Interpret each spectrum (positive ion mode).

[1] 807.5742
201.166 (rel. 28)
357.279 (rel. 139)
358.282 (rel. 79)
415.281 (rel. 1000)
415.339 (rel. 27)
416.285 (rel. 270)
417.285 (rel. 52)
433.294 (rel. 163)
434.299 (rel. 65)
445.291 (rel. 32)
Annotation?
Ion formula C48H80NaO8+; adduct and structure open. Estimated probability 1.00. Elutes at 6.3 min.
Fragment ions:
- 357.279: C24H37O2+
- 415.281: C24H40NaO4+

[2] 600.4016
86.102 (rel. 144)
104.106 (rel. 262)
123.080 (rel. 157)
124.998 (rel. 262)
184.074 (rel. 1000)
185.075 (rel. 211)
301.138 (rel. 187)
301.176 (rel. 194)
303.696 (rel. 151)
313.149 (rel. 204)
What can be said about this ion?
Lipid: LPC 24:4 (C32H58NO7P, [M+H]+). Elutes at 7.5 min.
Fragment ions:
- 104.106: C5H14NO+
- 123.080: C8H11O+
- 184.074: C5H15NO4P+
- 301.176: C12H30O6P+

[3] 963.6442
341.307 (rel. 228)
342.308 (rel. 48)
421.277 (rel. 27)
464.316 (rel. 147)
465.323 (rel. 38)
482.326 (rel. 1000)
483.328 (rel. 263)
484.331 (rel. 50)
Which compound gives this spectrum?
Ion formula C46H97N2O14P2+; adduct and structure open. Estimated probability 0.95. Elutes at 7.4 min.

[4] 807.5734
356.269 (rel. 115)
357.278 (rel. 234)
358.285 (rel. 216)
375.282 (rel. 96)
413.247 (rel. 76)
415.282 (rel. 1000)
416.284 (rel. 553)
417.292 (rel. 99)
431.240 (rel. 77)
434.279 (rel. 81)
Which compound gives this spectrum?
Ion formula C48H80NaO8+; adduct and structure open. Estimated probability 0.98. Elutes at 5.7 min.
Fragment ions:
- 415.282: C24H40NaO4+

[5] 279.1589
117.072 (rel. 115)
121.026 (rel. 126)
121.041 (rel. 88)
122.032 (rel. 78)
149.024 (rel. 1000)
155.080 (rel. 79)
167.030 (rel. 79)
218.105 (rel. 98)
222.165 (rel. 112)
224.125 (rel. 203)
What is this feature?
Likely formula C16H22O4 ([M+H]+, ion C16H23O4+). Estimated probability 0.92. Elutes at 9.9 min.
Chance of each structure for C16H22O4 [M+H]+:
- Diisobutyl phthalate, CC(C)COC(=O)c1ccccc1C(=O)OCC(C)C 0.08
- Octyl hydrogen phthalate, CCCCCCCCOC(=O)c1ccccc1C(=O)O 0.08
- Dibutyl phthalate, CCCCOC(=O)c1ccccc1C(=O)OCCCC 0.04
- something else 0.80
Fragment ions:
- 149.024: C8H5O3+

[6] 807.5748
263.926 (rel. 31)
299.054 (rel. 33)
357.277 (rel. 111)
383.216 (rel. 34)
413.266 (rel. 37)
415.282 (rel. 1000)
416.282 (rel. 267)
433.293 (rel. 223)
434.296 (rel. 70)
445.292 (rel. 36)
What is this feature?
Ion formula C48H80NaO8+; adduct and structure open. Class: Steroids and steroid derivatives. Estimated probability 0.97. Elutes at 6.3 min.

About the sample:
Source: Mus musculus
Mass spectrometer: maXis
Study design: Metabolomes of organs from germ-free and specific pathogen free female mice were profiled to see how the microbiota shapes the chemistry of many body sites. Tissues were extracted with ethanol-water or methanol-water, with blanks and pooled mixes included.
Sex: female
Genotype: specific pathogen free
Method: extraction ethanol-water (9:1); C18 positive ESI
Extract: ethanol-water (9:1)
Health: healthy
Data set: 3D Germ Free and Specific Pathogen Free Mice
